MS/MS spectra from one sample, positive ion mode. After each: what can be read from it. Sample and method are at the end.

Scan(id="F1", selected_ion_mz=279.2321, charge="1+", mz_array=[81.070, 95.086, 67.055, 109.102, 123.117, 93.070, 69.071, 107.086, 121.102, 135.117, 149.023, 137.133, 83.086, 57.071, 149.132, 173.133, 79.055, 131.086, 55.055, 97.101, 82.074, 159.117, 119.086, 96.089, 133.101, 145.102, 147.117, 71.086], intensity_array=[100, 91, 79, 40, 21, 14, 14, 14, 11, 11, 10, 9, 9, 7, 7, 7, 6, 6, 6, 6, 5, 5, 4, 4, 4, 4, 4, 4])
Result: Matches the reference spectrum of FA 18:2;O: C18H32O3, ion [M+H-H2O]+. (fatty acid). Elutes at 7.1 min.

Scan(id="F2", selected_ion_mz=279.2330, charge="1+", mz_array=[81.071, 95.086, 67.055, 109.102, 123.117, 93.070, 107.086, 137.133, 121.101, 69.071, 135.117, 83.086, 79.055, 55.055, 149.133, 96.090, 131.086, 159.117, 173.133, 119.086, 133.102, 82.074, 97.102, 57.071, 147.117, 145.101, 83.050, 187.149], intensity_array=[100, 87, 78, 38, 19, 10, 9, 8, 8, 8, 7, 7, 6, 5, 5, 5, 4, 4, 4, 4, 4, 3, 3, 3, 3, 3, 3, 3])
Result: FA 18:3, C18H30O2, [M+H]+ (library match). Compound class: fatty acid. Elutes at 7.2 min.

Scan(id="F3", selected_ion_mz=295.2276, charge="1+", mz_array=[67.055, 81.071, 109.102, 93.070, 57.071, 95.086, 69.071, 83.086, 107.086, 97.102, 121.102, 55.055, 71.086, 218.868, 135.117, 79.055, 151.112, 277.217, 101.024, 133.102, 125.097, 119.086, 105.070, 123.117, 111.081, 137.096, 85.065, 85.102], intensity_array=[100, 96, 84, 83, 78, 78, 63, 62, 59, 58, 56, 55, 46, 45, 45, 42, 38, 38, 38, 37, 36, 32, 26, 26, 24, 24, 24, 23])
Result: Peaks explained: 109.102 C8H13+, 81.071 C6H9+, 67.055 C5H7+. C18H30O3, seen as [M+H]+: FA 18:3;O. (fatty acid). Elutes at 7.2 min.

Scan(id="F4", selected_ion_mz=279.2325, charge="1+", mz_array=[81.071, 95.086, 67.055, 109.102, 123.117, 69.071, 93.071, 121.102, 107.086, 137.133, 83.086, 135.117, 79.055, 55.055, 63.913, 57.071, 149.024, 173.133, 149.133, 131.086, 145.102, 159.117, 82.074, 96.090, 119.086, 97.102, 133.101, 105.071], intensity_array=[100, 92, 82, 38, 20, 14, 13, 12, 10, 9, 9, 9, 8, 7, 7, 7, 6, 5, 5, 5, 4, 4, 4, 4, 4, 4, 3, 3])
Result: Fragments: 95.086 C7H11+, 81.071 C6H9+. FA 18:2;O, C18H32O3, [M+H-H2O]+ (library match). Belongs to fatty acid. Elutes at 7.2 min.

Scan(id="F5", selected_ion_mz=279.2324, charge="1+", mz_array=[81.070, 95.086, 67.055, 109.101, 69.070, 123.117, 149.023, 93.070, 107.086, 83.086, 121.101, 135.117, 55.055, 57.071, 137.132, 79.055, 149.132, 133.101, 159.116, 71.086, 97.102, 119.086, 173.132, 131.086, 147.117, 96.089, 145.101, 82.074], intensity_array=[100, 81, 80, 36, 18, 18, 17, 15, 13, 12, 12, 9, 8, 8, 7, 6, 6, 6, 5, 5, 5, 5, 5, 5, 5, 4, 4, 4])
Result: Assigned ions: 95.086 C7H11+, 81.070 C6H9+, 67.055 C5H7+. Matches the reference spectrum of FA 18:2;O: C18H32O3, ion [M+H-H2O]+. Belongs to fatty acid. Elutes at 7.3 min.

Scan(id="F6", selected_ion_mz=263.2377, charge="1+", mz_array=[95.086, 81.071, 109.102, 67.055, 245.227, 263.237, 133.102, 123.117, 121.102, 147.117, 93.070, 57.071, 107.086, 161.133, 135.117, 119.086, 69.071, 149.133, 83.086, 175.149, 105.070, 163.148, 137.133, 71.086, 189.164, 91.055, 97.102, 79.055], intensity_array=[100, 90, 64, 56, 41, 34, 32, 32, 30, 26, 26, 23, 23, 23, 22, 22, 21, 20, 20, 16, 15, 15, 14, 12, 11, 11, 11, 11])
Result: Peaks explained: 245.227 C18H29+, 133.102 C10H13+, 109.102 C8H13+, 95.086 C7H11+, 81.071 C6H9+, 67.055 C5H7+. [M+H]+, C18H30O, CC(C)(C)c1cc(C(C)(C)C)c(O)c(C(C)(C)C)c1, 2,4,6-Tri-tert-butylphenol [level 2]. Belongs to Benzenoids / Benzene and substituted derivatives. Elutes at 7.4 min.

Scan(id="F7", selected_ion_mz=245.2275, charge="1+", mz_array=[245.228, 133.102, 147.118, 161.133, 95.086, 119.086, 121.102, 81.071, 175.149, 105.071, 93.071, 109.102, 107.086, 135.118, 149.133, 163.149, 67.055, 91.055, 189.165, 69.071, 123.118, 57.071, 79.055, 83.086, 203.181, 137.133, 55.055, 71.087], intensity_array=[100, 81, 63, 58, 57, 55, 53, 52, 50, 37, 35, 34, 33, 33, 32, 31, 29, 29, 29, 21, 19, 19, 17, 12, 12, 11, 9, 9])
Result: Unassigned. Elutes at 7.4 min.

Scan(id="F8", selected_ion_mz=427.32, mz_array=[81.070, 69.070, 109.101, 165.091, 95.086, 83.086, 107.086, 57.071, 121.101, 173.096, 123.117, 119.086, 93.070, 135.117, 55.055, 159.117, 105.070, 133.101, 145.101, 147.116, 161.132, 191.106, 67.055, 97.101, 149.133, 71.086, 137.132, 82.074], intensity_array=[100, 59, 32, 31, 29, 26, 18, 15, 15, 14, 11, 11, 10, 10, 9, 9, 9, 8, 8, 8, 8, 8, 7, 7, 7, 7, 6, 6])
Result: Unassigned. Elutes at 8.1 min.

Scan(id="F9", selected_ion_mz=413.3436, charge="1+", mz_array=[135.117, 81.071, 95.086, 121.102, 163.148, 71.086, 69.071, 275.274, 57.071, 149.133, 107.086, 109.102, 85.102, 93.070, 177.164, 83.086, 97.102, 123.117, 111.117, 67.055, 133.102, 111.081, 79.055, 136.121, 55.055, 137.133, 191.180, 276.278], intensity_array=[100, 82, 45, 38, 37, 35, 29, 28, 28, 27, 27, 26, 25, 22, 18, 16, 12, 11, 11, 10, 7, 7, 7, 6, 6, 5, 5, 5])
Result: No confident match or formula. Elutes at 8.1 min.

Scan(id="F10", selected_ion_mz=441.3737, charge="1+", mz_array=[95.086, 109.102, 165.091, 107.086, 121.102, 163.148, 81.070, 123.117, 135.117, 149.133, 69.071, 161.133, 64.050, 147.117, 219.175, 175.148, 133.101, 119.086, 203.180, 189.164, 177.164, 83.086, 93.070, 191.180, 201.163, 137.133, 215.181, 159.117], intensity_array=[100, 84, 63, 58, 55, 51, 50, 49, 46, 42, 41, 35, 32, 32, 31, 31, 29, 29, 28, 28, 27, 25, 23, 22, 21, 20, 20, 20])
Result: Fragments: 163.148 C12H19+, 109.102 C8H13+, 107.086 C8H11+, 95.086 C7H11+. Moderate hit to 22-Hydoxy-2-hopen-1-one, C(C)(C)(O)C1CCC2(C)C1CCC1(C)C2CCC2C3(C)C(=O)C=CC(C)(C)C3CCC21C; C30H48O2 as [M+H]+. The formula is firmer than the structure. Elutes at 8.2 min.

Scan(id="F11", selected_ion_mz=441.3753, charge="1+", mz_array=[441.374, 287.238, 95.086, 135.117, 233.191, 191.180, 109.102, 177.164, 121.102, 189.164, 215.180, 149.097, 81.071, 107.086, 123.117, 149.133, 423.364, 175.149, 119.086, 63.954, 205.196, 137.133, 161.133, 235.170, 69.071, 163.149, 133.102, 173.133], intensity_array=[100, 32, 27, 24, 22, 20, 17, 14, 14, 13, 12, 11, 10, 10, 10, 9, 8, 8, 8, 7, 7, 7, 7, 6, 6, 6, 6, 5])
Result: Fragments: 287.238 C20H31O+, 233.191 C16H25O+, 191.180 C14H23+, 135.117 C10H15+, 109.102 C8H13+, 95.086 C7H11+. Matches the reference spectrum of 11-oxo-alpha-amyrin. Formula C30H48O2, ion [M+H]+, structure CC1CCC2(C)CCC3(C)C(=CC(=O)C4C5(C)CCC(O)C(C)(C)C5CCC43C)C2C1C. Belongs to Lipids and lipid-like molecules / Prenol lipids. Elutes at 8.3 min.

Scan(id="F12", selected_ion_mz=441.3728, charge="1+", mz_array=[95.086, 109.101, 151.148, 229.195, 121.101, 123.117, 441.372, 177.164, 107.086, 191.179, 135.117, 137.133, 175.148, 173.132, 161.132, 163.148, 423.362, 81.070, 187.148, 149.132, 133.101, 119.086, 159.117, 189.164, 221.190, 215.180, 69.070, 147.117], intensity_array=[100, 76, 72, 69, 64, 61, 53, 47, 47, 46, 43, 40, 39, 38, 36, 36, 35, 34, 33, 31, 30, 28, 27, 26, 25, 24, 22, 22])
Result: Tentative: Soyaspongenol C (C30H48O2, [M+H]+), CC1(C)C=CC2(C)CCC3(C)C(=CCC4C5(C)CCC(O)C(C)(CO)C5CCC43C)C2C1, or a close isomer. Could also be 22-Hydoxy-2-hopen-1-one (CC(C)(O)C1CCC2(C)C1CCC1(C)C2CCC2C3(C)C(=O)C=CC(C)(C)C3CCC21C). Belongs to Prenol lipids. Elutes at 8.3 min.

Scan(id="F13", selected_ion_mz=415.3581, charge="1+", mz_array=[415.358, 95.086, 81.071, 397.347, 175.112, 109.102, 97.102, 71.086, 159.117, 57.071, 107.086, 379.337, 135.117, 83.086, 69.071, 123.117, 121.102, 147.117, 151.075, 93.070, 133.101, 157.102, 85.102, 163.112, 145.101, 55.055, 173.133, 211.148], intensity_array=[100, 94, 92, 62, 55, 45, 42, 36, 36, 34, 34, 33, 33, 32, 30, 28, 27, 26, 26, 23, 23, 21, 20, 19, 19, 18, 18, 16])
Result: No annotation. Elutes at 8.5 min.

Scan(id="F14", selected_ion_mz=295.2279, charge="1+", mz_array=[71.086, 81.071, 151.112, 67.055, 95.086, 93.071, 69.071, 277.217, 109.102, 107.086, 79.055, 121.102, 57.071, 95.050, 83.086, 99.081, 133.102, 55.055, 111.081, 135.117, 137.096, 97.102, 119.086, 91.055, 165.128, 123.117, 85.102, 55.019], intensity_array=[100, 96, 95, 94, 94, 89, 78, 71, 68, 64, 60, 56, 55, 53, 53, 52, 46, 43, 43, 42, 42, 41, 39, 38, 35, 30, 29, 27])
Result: Main product ions: 81.071 C6H9+, 71.086 C5H11+. Lipid FA 18:3;O (C18H30O3, [M+H]+), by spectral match. Belongs to fatty acid. Elutes at 8.5 min.

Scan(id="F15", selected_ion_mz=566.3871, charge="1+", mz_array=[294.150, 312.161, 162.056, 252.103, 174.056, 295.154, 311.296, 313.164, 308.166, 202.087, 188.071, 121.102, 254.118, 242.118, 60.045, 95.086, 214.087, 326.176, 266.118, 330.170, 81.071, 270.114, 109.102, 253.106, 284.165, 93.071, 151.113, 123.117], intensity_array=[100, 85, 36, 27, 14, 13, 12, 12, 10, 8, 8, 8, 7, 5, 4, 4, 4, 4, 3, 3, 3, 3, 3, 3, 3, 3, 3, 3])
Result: Unknown. Elutes at 8.6 min.

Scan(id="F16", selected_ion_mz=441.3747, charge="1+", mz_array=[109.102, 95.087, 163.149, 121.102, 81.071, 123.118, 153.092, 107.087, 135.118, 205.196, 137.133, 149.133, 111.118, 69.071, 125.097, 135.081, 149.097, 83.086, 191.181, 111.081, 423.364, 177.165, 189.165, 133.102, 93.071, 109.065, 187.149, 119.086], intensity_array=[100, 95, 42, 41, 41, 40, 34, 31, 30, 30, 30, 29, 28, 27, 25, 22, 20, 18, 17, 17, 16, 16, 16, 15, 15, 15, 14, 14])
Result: Assigned ions: 163.149 C12H19+, 109.102 C8H13+, 95.087 C7H11+, 81.071 C6H9+. Tentative: 11-oxo-alpha-amyrin (C30H48O2, [M+H]+), CC1CCC2(C)CCC3(C)C(=CC(=O)C4C5(C)CCC(O)C(C)(C)C5CCC43C)C2C1C, or a close isomer. (Prenol lipids). Elutes at 8.6 min.

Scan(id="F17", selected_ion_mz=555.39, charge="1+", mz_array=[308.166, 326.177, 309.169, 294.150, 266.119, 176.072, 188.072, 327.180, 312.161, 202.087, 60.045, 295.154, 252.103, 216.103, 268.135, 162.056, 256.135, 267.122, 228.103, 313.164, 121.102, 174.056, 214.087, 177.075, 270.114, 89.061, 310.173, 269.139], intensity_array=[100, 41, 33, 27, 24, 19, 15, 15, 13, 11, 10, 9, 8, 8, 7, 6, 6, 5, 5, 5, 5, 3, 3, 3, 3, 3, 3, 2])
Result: No annotation. Elutes at 8.8 min.

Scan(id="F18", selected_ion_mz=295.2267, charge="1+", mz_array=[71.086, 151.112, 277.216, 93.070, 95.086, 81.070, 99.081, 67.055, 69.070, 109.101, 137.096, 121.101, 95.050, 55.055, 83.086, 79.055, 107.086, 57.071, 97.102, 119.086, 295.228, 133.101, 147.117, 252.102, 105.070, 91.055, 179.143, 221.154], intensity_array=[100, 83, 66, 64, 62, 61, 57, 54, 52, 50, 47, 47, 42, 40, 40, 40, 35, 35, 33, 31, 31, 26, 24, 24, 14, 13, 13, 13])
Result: Peaks explained: 151.112 C10H15O+, 71.086 C5H11+. [M+H]+ of FA 18:3;O, C18H30O3; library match, given at the level the spectrum supports. Class: fatty acid. Elutes at 9.3 min.

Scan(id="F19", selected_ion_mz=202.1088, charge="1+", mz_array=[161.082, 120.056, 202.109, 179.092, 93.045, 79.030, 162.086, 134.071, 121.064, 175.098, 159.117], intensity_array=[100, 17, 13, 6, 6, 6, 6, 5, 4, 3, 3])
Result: Fragments: 161.082 C8H9N4+, 120.056 C6H6N3+. Neutral formula C10H13N5O ([M+H-H2O]+); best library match Zeatin, SMILES CC(=CCNc1ncnc2[nH]cnc12)CO. Belongs to Imidazopyrimidines. Elutes at 9.7 min.

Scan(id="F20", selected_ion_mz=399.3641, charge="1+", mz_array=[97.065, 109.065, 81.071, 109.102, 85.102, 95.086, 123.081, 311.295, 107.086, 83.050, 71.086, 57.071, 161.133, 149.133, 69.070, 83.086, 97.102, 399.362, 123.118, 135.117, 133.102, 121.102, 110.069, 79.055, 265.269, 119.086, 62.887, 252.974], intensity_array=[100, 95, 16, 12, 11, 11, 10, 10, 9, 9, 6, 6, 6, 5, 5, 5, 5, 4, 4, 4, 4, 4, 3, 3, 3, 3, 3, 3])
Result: Fragments: 123.081 C8H11O+, 109.065 C7H9O+, 97.065 C6H9O+, 95.086 C7H11+, 85.102 C6H13+, 81.071 C6H9+. Tentative: Brassicasterol (C28H46O, [M+H]+), CC(C)C(C)C=CC(C)C1CCC2C3CC=C4CC(O)CCC4(C)C3CCC12C, or a close isomer. Compound class: Lipids and lipid-like molecules / Steroids and steroid derivatives. Elutes at 9.8 min.

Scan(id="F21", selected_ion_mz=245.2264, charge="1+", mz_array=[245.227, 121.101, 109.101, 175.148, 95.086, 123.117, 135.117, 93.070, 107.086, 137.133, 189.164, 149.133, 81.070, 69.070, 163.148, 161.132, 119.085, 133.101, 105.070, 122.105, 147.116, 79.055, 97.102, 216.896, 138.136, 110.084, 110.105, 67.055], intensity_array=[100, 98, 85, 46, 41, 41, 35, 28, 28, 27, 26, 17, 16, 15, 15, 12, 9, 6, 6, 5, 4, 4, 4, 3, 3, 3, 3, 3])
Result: No annotation. Elutes at 9.8 min.

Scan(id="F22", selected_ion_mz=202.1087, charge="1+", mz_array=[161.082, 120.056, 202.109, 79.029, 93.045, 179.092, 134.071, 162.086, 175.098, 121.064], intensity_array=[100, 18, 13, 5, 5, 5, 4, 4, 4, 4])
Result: Main product ions: 161.082 C8H9N4+, 134.071 C7H8N3+, 120.056 C6H6N3+, 79.029 C4H3N2+. Level 2: Zeatin | C10H13N5O | [M+H-H2O]+ | CC(=CCNc1ncnc2[nH]cnc12)CO. (Imidazopyrimidines). Elutes at 9.9 min.

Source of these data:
Organism or sample type: Euphorbiaceae
Acquired on: Q-Exactive Plus
Preparation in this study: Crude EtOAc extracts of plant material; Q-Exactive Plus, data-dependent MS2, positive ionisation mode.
This injection: method: Q-Exactive Plus, ddMS2, positive mode; setting: New Caledonia; extract: ethyl acetate; material: plant crude extract
Project: New Caledonian Euphorbiaceae part1
